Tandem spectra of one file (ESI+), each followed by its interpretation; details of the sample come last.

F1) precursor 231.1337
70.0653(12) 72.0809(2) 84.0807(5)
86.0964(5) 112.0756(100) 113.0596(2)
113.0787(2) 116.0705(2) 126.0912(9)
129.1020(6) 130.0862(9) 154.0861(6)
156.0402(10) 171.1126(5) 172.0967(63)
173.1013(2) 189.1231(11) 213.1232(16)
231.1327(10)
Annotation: Likely formula C10H18N2O4 ([M+H]+, ion C10H19N2O4+). (p = 0.94). Observed at 25 s.
Peak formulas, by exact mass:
- 231.1327 = C10H19N2O4+ (precursor)
- 213.1232 = C10H17N2O3+ loss of H2O
- 189.1231 = C8H17N2O3+ loss of C2H2O
- 172.0967 = C8H14NO3+ loss of C2H5NO
- 171.1126 = C8H15N2O2+ loss of C2H4O2
- 154.0861 = C8H12NO2+ loss of C2H7NO2
- 130.0862 = C6H12NO2+
- 129.1020 = C6H13N2O+
- 126.0912 = C7H12NO+
- 112.0756 = C6H10NO+
- 86.0964 = C5H12N+
- 84.0807 = C5H10N+
- 70.0653 = C4H8N+

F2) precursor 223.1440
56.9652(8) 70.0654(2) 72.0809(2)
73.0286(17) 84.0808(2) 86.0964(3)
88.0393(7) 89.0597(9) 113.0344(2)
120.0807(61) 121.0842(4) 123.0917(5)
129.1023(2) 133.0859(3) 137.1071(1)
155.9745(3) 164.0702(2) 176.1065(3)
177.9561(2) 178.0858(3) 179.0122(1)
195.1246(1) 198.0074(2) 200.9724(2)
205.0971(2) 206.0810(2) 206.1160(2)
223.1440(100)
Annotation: Ion formula C12H19N2O2+; adduct and structure open. (p = 0.97). Observed at 35 s.
Peak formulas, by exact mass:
- 223.1440 = C12H19N2O2+ (precursor)
- 178.0858 = C10H12NO2+ loss of C2H7N
- 176.1065 = C11H14NO+ loss of CH5NO
- 123.0917 = C7H11N2+
- 120.0807 = C8H10N+
- 88.0393 = C3H6NO2+
- 86.0964 = C5H12N+
- 73.0286 = C3H5O2+

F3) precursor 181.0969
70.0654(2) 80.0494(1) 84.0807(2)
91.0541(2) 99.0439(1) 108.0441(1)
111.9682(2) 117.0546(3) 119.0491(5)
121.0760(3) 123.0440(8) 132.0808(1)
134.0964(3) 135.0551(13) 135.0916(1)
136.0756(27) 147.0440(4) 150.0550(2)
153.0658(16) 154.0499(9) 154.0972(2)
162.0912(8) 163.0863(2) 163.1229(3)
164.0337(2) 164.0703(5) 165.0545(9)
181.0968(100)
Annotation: Ion formula C9H13N2O2+; adduct and structure open. (p = 1.00). Observed at 27 s.
Peak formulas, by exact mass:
- 181.0968 = C9H13N2O2+ (precursor)
- 164.0703 = C9H10NO2+ loss of NH3
- 163.0863 = C9H11N2O+ loss of H2O
- 153.0658 = C7H9N2O2+ loss of C2H4
- 150.0550 = C8H8NO2+ loss of CH5N
- 136.0756 = C8H10NO+ loss of CH3NO
- 135.0916 = C8H11N2+ loss of CH2O2
- 135.0551 = C7H7N2O+ loss of C2H6O
- 123.0440 = C7H7O2+ loss of C2H6N2
- 121.0760 = C7H9N2+ loss of C2H4O2
- 119.0491 = C8H7O+ loss of CH6N2O
- 108.0441 = C6H6NO+ loss of C3H7NO
- 99.0439 = C5H7O2+ loss of C4H6N2
- 91.0541 = C7H7+ loss of C2H6N2O2
- 84.0807 = C5H10N+ loss of C4H3NO2
- 80.0494 = C5H6N+
- 70.0654 = C4H8N+

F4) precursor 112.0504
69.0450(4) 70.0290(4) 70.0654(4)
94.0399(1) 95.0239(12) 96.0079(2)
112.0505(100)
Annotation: Likely formula C4H5N3O ([M+H]+, ion C4H6N3O+). (p = 0.99). Observed at 21 s.
Peak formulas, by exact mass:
- 112.0505 = C4H6N3O+ (precursor)
- 95.0239 = C4H3N2O+ loss of NH3
- 94.0399 = C4H4N3+ loss of H2O
- 70.0290 = C3H4NO+ loss of CH2N2
- 69.0450 = C3H5N2+ loss of HNCO
Chance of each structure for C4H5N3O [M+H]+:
- Cytosine, N=c1ccnc(O)[nH]1 (38%)
- Isocytosine, Nc1nc(=O)cc[nH]1 (13%)
- 1,3-dihydro-1,3,5-triazepin-2-one, O=C1NC=CN=CN1 (5%)
- none of these (44%)

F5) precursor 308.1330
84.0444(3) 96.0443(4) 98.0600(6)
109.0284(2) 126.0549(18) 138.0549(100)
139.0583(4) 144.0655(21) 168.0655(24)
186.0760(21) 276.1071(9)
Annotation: Likely formula C12H21NO8 ([M+H]+, ion C12H22NO8+). Class: Organooxygen compounds. (p = 0.99). Observed at 21 s.
Peak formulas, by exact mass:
- 276.1071 = C11H18NO7+ loss of CH4O
- 186.0760 = C8H12NO4+
- 168.0655 = C8H10NO3+
- 144.0655 = C6H10NO3+
- 138.0549 = C7H8NO2+
- 126.0549 = C6H8NO2+
- 98.0600 = C5H8NO+
Chance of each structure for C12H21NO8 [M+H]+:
- COC1OC(CO)C(O)C(OC(C)C(=O)O)C1NC(C)=O (47%)
- none of these (53%)

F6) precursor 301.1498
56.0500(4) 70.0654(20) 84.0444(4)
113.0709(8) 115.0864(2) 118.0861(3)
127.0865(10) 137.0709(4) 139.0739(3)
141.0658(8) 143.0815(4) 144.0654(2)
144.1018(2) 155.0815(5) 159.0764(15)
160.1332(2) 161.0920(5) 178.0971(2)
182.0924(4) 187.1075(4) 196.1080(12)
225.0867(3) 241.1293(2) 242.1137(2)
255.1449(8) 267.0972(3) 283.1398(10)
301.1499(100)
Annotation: Best ion formula, uncertain: C12H21N4O5+. (p = 0.78). Observed at 20 s.
Peak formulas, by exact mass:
- 301.1499 = C12H21N4O5+ (precursor)
- 283.1398 = C12H19N4O4+ loss of H2O
- 255.1449 = C11H19N4O3+ loss of CH2O2
- 242.1137 = C10H16N3O4+ loss of C2H5NO
- 241.1293 = C10H17N4O3+ loss of C2H4O2
- 225.0867 = C10H13N2O4+ loss of C2H8N2O
- 196.1080 = C9H14N3O2+
- 187.1075 = C8H15N2O3+
- 182.0924 = C8H12N3O2+
- 178.0971 = C9H12N3O+
- 161.0920 = C6H13N2O3+
- 160.1332 = C8H18NO2+
- 159.0764 = C6H11N2O3+
- 155.0815 = C7H11N2O2+
- 144.1018 = C7H14NO2+
- 144.0654 = C6H10NO3+
- 143.0815 = C6H11N2O2+
- 141.0658 = C6H9N2O2+
- 139.0739 = C6H9N3O+•
- 137.0709 = C7H9N2O+
- 127.0865 = C6H11N2O+
- 118.0861 = C5H12NO2+
- 115.0864 = C5H11N2O+
- 113.0709 = C5H9N2O+
- 84.0444 = C4H6NO+
- 70.0654 = C4H8N+
- 56.0500 = C3H6N+

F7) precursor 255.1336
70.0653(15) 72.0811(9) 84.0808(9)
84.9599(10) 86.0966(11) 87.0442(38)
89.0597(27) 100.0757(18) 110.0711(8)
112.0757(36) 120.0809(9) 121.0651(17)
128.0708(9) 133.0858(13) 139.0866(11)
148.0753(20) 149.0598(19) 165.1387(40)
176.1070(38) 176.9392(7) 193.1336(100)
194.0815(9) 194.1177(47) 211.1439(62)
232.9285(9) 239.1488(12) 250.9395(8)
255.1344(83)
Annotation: Likely formula C12H18N2O4 ([M+H]+, ion C12H19N2O4+). (p = 0.78). Observed at 61 s.
Peak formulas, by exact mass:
- 255.1344 = C12H19N2O4+ (precursor)
- 211.1439 = C11H19N2O2+ loss of CO2
- 194.1177 = C11H16NO2+ loss of CH3NO2
- 194.0815 = C10H12NO3+ loss of C2H7NO
- 193.1336 = C11H17N2O+ loss of CH2O3
- 176.1070 = C11H14NO+ loss of CH5NO3
- 165.1387 = C10H17N2+ loss of C2H2O4
- 149.0598 = C9H9O2+
- 148.0753 = C9H10NO+
- 139.0866 = C7H11N2O+
- 133.0858 = C6H13O3+
- 128.0708 = C6H10NO2+
- 121.0651 = C8H9O+
- 120.0809 = C8H10N+
- 112.0757 = C6H10NO+
- 100.0757 = C5H10NO+
- 89.0597 = C4H9O2+
- 87.0442 = C4H7O2+
- 86.0966 = C5H12N+
- 84.0808 = C5H10N+
- 72.0811 = C4H10N+
- 70.0653 = C4H8N+

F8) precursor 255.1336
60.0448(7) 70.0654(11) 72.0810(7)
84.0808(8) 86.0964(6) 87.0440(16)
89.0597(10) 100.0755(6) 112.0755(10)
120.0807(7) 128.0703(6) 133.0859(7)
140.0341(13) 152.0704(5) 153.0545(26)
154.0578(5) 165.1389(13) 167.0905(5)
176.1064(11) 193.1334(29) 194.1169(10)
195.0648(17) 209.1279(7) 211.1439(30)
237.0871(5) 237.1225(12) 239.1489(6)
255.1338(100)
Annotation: Best ion formula, uncertain: C12H19N2O4+. (p = 0.88). Observed at 37 s.
Peak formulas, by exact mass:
- 255.1338 = C12H19N2O4+ (precursor)
- 237.1225 = C12H17N2O3+ loss of H2O
- 211.1439 = C11H19N2O2+ loss of CO2
- 209.1279 = C11H17N2O2+ loss of CH2O2
- 195.0648 = C10H11O4+ loss of C2H8N2
- 194.1169 = C11H16NO2+ loss of CH3NO2
- 193.1334 = C11H17N2O+ loss of CH2O3
- 176.1064 = C11H14NO+ loss of CH5NO3
- 165.1389 = C10H17N2+ loss of C2H2O4
- 153.0545 = C8H9O3+
- 152.0704 = C8H10NO2+
- 140.0341 = C6H6NO3+
- 133.0859 = C6H13O3+
- 128.0703 = C6H10NO2+
- 120.0807 = C8H10N+
- 112.0755 = C6H10NO+
- 100.0755 = C5H10NO+
- 89.0597 = C4H9O2+
- 87.0440 = C4H7O2+
- 86.0964 = C5H12N+
- 84.0808 = C5H10N+
- 72.0810 = C4H10N+
- 70.0654 = C4H8N+
- 60.0448 = C2H6NO+

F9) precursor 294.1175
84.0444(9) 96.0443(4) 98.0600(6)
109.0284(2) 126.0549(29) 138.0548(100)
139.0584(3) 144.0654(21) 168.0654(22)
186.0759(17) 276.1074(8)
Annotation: C11H19NO8, seen as [M+H]+. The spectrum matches N-Acetylmuramic Acid, CC(=O)NC1C(O)OC(CO)C(O)C1OC(C)C(=O)O (MSI level 2). Observed at 23 s.
Peak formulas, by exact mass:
- 276.1074 = C11H18NO7+ loss of H2O
- 186.0759 = C8H12NO4+
- 168.0654 = C8H10NO3+
- 144.0654 = C6H10NO3+
- 138.0548 = C7H8NO2+
- 126.0549 = C6H8NO2+
- 109.0284 = C6H5O2+
- 98.0600 = C5H8NO+
- 96.0443 = C5H6NO+
- 84.0444 = C4H6NO+

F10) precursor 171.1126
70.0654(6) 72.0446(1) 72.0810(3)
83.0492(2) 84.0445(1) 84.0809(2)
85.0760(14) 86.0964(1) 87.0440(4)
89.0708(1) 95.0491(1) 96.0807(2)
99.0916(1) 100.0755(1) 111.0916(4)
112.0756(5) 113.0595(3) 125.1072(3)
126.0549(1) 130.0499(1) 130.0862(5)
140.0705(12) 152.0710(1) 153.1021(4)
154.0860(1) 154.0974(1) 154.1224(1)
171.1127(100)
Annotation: Ion formula C8H15N2O2+; adduct and structure open. (p = 0.98). Observed at 22 s.
Peak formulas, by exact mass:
- 171.1127 = C8H15N2O2+ (precursor)
- 154.0860 = C8H12NO2+ loss of NH3
- 153.1021 = C8H13N2O+ loss of H2O
- 140.0705 = C7H10NO2+ loss of CH5N
- 130.0862 = C6H12NO2+ loss of C2H3N
- 126.0549 = C6H8NO2+ loss of C2H7N
- 125.1072 = C7H13N2+ loss of CH2O2
- 113.0595 = C6H9O2+ loss of C2H6N2
- 112.0756 = C6H10NO+ loss of C2H5NO
- 111.0916 = C6H11N2+ loss of C2H4O2
- 100.0755 = C5H10NO+ loss of C3H5NO
- 99.0916 = C5H11N2+ loss of C3H4O2
- 96.0807 = C6H10N+ loss of C2H5NO2
- 95.0491 = C6H7O+ loss of C2H8N2O
- 89.0708 = C3H9N2O+ loss of C5H6O
- 87.0440 = C4H7O2+ loss of C4H8N2
- 86.0964 = C5H12N+ loss of C3H3NO2
- 85.0760 = C4H9N2+ loss of C4H6O2
- 84.0809 = C5H10N+ loss of C3H5NO2
- 84.0445 = C4H6NO+ loss of C4H9NO
- 83.0492 = C5H7O+ loss of C3H8N2O
- 72.0810 = C4H10N+ loss of C4H5NO2
- 72.0446 = C3H6NO+ loss of C5H9NO
- 70.0654 = C4H8N+

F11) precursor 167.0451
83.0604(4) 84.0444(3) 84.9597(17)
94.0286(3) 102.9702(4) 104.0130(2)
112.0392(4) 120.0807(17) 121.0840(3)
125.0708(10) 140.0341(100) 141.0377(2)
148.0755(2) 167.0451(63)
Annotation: Likely formula C7H6N2O3 ([M+H]+, ion C7H7N2O3+). (p = 0.96). Observed at 38 s.
Peak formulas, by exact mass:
- 167.0451 = C7H7N2O3+ (precursor)
- 140.0341 = C6H6NO3+ loss of HCN
- 83.0604 = C4H7N2+ loss of C3O3
Chance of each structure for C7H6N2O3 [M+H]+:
- 6-carbamoylpyridine-2-carboxylic acid, NC(=O)c1cccc(C(=O)O)n1 (12%)
- 2-carbamoylpyridine-4-carboxylic acid, NC(=O)c1cc(C(=O)O)ccn1 (8%)
- none of these (80%)

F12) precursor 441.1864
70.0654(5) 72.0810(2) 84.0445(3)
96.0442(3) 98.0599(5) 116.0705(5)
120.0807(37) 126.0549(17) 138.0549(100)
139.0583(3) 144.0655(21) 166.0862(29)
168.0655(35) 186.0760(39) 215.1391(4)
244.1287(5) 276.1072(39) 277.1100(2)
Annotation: Likely formula C20H28N2O9 ([M+H]+, ion C20H29N2O9+). (p = 1.00). Observed at 31 s.
Peak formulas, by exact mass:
- 276.1072 = C11H18NO7+
- 215.1391 = C10H19N2O3+
- 186.0760 = C8H12NO4+
- 168.0655 = C8H10NO3+
- 166.0862 = C9H12NO2+
- 144.0655 = C6H10NO3+
- 138.0549 = C7H8NO2+
- 126.0549 = C6H8NO2+
- 120.0807 = C8H10N+
- 116.0705 = C5H10NO2+
- 98.0599 = C5H8NO+
- 70.0654 = C4H8N+

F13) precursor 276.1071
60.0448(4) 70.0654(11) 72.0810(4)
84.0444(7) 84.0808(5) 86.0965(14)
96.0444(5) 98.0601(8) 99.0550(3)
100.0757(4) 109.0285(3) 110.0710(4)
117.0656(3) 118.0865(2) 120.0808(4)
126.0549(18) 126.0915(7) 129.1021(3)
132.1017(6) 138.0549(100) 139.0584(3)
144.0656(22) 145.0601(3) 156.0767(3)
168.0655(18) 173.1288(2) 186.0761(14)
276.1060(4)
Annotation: Ion formula C11H18NO7+; adduct and structure open. (p = 1.00). Observed at 33 s.
Peak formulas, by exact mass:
- 276.1060 = C11H18NO7+ (precursor)
- 186.0761 = C8H12NO4+ loss of C3H6O3
- 168.0655 = C8H10NO3+
- 144.0656 = C6H10NO3+
- 138.0549 = C7H8NO2+
- 132.1017 = C6H14NO2+
- 126.0915 = C7H12NO+
- 126.0549 = C6H8NO2+
- 98.0601 = C5H8NO+
- 96.0444 = C5H6NO+
- 86.0965 = C5H12N+
- 84.0808 = C5H10N+
- 84.0444 = C4H6NO+
- 70.0654 = C4H8N+

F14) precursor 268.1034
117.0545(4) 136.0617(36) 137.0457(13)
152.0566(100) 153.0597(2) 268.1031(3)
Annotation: Likely formula C10H13N5O4 ([M+H]+, ion C10H14N5O4+). (p = 0.98). Observed at 23 s.
Peak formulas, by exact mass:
- 268.1031 = C10H14N5O4+ (precursor)
- 152.0566 = C5H6N5O+
- 137.0457 = C5H5N4O+
- 136.0617 = C5H6N5+
- 117.0545 = C5H9O3+
Chance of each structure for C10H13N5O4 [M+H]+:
- 2'-Deoxyguanosine, N=c1nc(O)c2ncn(C3CC(O)C(CO)O3)c2[nH]1 (14%)
- none of these (86%)

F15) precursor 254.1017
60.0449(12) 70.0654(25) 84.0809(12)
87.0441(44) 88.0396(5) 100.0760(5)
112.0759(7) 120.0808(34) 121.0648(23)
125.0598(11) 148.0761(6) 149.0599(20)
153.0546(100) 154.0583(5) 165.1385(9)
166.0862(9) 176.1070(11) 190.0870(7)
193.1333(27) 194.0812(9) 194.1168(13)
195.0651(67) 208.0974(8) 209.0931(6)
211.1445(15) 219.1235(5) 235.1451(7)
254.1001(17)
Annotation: Likely formula C12H15NO5 ([M+H]+, ion C12H16NO5+). (p = 0.93). Observed at 56 s.
Peak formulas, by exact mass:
- 254.1001 = C12H16NO5+ (precursor)
- 208.0974 = C11H14NO3+ loss of CH2O2
- 195.0651 = C10H11O4+ loss of C2H5NO
- 194.0812 = C10H12NO3+ loss of C2H4O2
- 190.0870 = C11H12NO2+ loss of CH2O2 + H2O
- 176.1070 = C11H14NO+ loss of CH2O4
- 166.0862 = C9H12NO2+ loss of C3H4O3
- 153.0546 = C8H9O3+
- 149.0599 = C9H9O2+
- 148.0761 = C9H10NO+
- 125.0598 = C7H9O2+
- 121.0648 = C8H9O+
- 120.0808 = C8H10N+
- 112.0759 = C6H10NO+
- 100.0760 = C5H10NO+
- 88.0396 = C3H6NO2+
- 87.0441 = C4H7O2+
- 84.0809 = C5H10N+
- 70.0654 = C4H8N+
- 60.0449 = C2H6NO+
Chance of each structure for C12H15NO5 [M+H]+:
- N-Acetylvanilalanine, COc1cc(CC(NC(C)=O)C(=O)O)ccc1O (16%)
- none of these (84%)

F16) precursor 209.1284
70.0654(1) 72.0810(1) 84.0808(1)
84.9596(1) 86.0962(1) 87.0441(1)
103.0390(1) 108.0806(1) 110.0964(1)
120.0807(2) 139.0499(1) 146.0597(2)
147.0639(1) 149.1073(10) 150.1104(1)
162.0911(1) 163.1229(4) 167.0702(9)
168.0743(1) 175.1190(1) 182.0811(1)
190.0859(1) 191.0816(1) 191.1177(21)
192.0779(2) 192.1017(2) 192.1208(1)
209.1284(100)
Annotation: Ion formula C11H17N2O2+; adduct and structure open. (p = 0.98). Observed at 38 s.
Peak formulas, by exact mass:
- 209.1284 = C11H17N2O2+ (precursor)
- 192.1017 = C11H14NO2+ loss of NH3
- 191.1177 = C11H15N2O+ loss of H2O
- 163.1229 = C10H15N2+ loss of CH2O2
- 149.1073 = C9H13N2+ loss of C2H4O2
- 146.0597 = C9H8NO+ loss of C2H9NO
- 120.0807 = C8H10N+ loss of C3H7NO2
- 110.0964 = C7H12N+ loss of C4H5NO2
- 108.0806 = C7H10N+
- 87.0441 = C4H7O2+
- 84.0808 = C5H10N+
- 72.0810 = C4H10N+
- 70.0654 = C4H8N+

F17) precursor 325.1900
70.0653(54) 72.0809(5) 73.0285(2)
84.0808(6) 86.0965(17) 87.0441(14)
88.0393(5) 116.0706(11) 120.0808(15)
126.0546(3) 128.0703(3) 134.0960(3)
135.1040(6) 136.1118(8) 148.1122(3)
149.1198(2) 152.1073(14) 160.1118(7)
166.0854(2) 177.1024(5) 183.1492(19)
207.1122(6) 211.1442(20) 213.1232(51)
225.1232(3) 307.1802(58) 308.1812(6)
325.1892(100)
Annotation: Ion formula C20H25N2O2+; adduct and structure open. (p = 0.99). Observed at 59 s.
Peak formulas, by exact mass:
- 325.1892 = C20H25N2O2+ (precursor)
- 307.1802 = C20H23N2O+ loss of H2O
- 211.1442 = C11H19N2O2+
- 207.1122 = C11H15N2O2+
- 183.1492 = C10H19N2O+
- 177.1024 = C10H13N2O+
- 160.1118 = C11H14N+
- 152.1073 = C9H14NO+
- 148.1122 = C10H14N+
- 136.1118 = C9H14N+
- 135.1040 = C9H13N+•
- 134.0960 = C9H12N+
- 128.0703 = C6H10NO2+
- 126.0546 = C6H8NO2+
- 120.0808 = C8H10N+
- 116.0706 = C5H10NO2+
- 88.0393 = C3H6NO2+
- 87.0441 = C4H7O2+
- 86.0965 = C5H12N+
- 84.0808 = C5H10N+
- 73.0285 = C3H5O2+
- 72.0809 = C4H10N+
- 70.0653 = C4H8N+

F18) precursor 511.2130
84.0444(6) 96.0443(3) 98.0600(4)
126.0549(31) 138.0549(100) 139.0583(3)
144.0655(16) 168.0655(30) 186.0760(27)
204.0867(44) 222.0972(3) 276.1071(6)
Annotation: Ion formula C20H35N2O13+; adduct and structure open. Class: Organooxygen compounds. (p = 1.00). Observed at 24 s.
Peak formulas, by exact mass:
- 276.1071 = C11H18NO7+
- 204.0867 = C8H14NO5+
- 186.0760 = C8H12NO4+
- 168.0655 = C8H10NO3+
- 144.0655 = C6H10NO3+
- 138.0549 = C7H8NO2+
- 126.0549 = C6H8NO2+
- 98.0600 = C5H8NO+
- 84.0444 = C4H6NO+

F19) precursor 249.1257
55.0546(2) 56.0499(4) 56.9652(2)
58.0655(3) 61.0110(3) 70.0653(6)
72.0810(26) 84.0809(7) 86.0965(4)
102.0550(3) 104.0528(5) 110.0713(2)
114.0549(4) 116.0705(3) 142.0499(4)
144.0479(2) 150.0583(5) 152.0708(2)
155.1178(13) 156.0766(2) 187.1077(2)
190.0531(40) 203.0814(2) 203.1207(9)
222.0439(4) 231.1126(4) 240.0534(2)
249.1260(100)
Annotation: Likely formula C10H20N2O3S ([M+H]+, ion C10H21N2O3S+). (p = 0.84). Observed at 32 s.
Peak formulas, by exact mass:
- 249.1260 = C10H21N2O3S+ (precursor)
- 203.1207 = C9H19N2OS+ loss of CH2O2
- 190.0531 = C7H12NO3S+ loss of C3H9N
- 187.1077 = C8H15N2O3+ loss of C2H6S
- 155.1178 = C8H15N2O+ loss of C2H6O2S
- 152.0708 = C8H10NO2+ loss of C2H11NOS
- 150.0583 = C5H12NO2S+ loss of C5H9NO
- 144.0479 = C6H10NOS+
- 142.0499 = C6H8NO3+
- 116.0705 = C5H10NO2+
- 114.0549 = C5H8NO2+
- 104.0528 = C4H10NS+
- 102.0550 = C4H8NO2+
- 86.0965 = C5H12N+
- 84.0809 = C5H10N+
- 72.0810 = C4H10N+
- 70.0653 = C4H8N+
- 61.0110 = C2H5S+
- 58.0655 = C3H8N+
- 56.0499 = C3H6N+
- 55.0546 = C4H7+
Chance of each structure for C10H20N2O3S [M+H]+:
- CCCNCC(=O)NC(CCSC)C(=O)O (7%)
- CSCCC(NC(=O)CNC(C)C)C(=O)O (6%)
- none of these (87%)

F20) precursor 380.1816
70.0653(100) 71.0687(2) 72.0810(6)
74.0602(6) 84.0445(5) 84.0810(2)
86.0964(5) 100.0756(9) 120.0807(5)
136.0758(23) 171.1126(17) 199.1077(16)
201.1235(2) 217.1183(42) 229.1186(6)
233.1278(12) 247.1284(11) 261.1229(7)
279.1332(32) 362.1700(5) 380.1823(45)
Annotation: Likely formula C18H25N3O6 ([M+H]+, ion C18H26N3O6+). (p = 0.97). Observed at 44 s.
Peak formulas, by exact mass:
- 380.1823 = C18H26N3O6+ (precursor)
- 362.1700 = C18H24N3O5+ loss of H2O
- 279.1332 = C14H19N2O4+
- 261.1229 = C14H17N2O3+
- 247.1284 = C10H19N2O5+
- 233.1278 = C13H17N2O2+
- 229.1186 = C10H17N2O4+
- 217.1183 = C9H17N2O4+
- 199.1077 = C9H15N2O3+
- 171.1126 = C8H15N2O2+
- 136.0758 = C8H10NO+
- 120.0807 = C8H10N+
- 100.0756 = C5H10NO+
- 86.0964 = C5H12N+
- 84.0445 = C4H6NO+
- 74.0602 = C3H8NO+
- 72.0810 = C4H10N+
- 70.0653 = C4H8N+
Chance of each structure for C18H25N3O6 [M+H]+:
- Tyr-Pro-Thr, CC(O)C(NC(=O)C1CCCN1C(=O)C(N)Cc1ccc(O)cc1)C(=O)O (49%)
- Thr-Pro-Tyr, CC(O)C(N)C(=O)N1CCCC1C(=O)NC(Cc1ccc(O)cc1)C(=O)O (4%)
- none of these (47%)

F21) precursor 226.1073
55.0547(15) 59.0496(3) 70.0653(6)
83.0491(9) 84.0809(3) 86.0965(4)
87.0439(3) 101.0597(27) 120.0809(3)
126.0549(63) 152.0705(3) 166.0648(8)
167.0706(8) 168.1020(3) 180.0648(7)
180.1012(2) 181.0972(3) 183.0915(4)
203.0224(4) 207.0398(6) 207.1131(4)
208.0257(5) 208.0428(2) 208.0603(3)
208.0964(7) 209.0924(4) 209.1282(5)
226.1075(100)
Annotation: Likely formula C11H15NO4 ([M+H]+, ion C11H16NO4+). (p = 0.90). Observed at 43 s.
Peak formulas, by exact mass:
- 226.1075 = C11H16NO4+ (precursor)
- 208.0964 = C11H14NO3+ loss of H2O
- 180.0648 = C9H10NO3+ loss of C2H6O
- 168.1020 = C9H14NO2+ loss of C2H2O2
- 167.0706 = C9H11O3+ loss of C2H5NO
- 152.0705 = C8H10NO2+ loss of C3H6O2
- 126.0549 = C6H8NO2+
- 120.0809 = C8H10N+
- 101.0597 = C5H9O2+
- 87.0439 = C4H7O2+
- 86.0965 = C5H12N+
- 84.0809 = C5H10N+
- 83.0491 = C5H7O+
- 70.0653 = C4H8N+
- 59.0496 = C3H7O+
- 55.0547 = C4H7+
Chance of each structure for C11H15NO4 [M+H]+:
- 5-(3-hydroxy-2-methyl-4-oxo-1-pyridinyl)pentanoic acid, Cc1c(O)c(=O)ccn1CCCCC(=O)O (4%)
- Cc1cc(O)cc(=O)n1CCCCC(=O)O (in silico) (4%)
- 4-(3,4-dimethyl-2,5-dioxopyrrol-1-yl)pentanoic acid, CC1=C(C)C(=O)N(C(C)CCC(=O)O)C1=O (3%)
- none of these (89%)

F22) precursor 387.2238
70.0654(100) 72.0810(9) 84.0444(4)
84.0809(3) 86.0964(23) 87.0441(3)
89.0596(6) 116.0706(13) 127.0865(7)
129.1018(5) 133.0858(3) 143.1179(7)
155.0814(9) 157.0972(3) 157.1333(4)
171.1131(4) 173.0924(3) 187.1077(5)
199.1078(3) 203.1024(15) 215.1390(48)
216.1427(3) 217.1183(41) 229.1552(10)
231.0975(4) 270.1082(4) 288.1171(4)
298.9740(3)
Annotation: Likely formula C17H30N4O6 ([M+H]+, ion C17H31N4O6+). Class: Polypeptides. (p = 0.95). Observed at 38 s.
Peak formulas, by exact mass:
- 229.1552 = C11H21N2O3+
- 217.1183 = C9H17N2O4+
- 215.1390 = C10H19N2O3+
- 203.1024 = C8H15N2O4+
- 187.1077 = C8H15N2O3+
- 171.1131 = C8H15N2O2+
- 155.0814 = C7H11N2O2+
- 143.1179 = C7H15N2O+
- 129.1018 = C6H13N2O+
- 127.0865 = C6H11N2O+
- 116.0706 = C5H10NO2+
- 89.0596 = C4H9O2+
- 86.0964 = C5H12N+
- 72.0810 = C4H10N+
- 70.0654 = C4H8N+
Chance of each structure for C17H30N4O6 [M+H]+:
- CCC(C)C(NC(=O)CN)C(=O)N1CCCC1C(=O)NC(C(=O)O)C(C)O (in silico) (7%)
- CC(C)CC(NC(=O)CN)C(=O)N1CCCC1C(=O)NC(C(=O)O)C(C)O (in silico) (3%)
- none of these (90%)

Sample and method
Source given for the study: environmental samples
Mass spectrometer: Q Exactive
Preparation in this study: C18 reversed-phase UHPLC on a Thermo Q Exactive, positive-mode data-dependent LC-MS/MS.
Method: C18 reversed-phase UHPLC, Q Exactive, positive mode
Project: EMP 500 Metabolomics
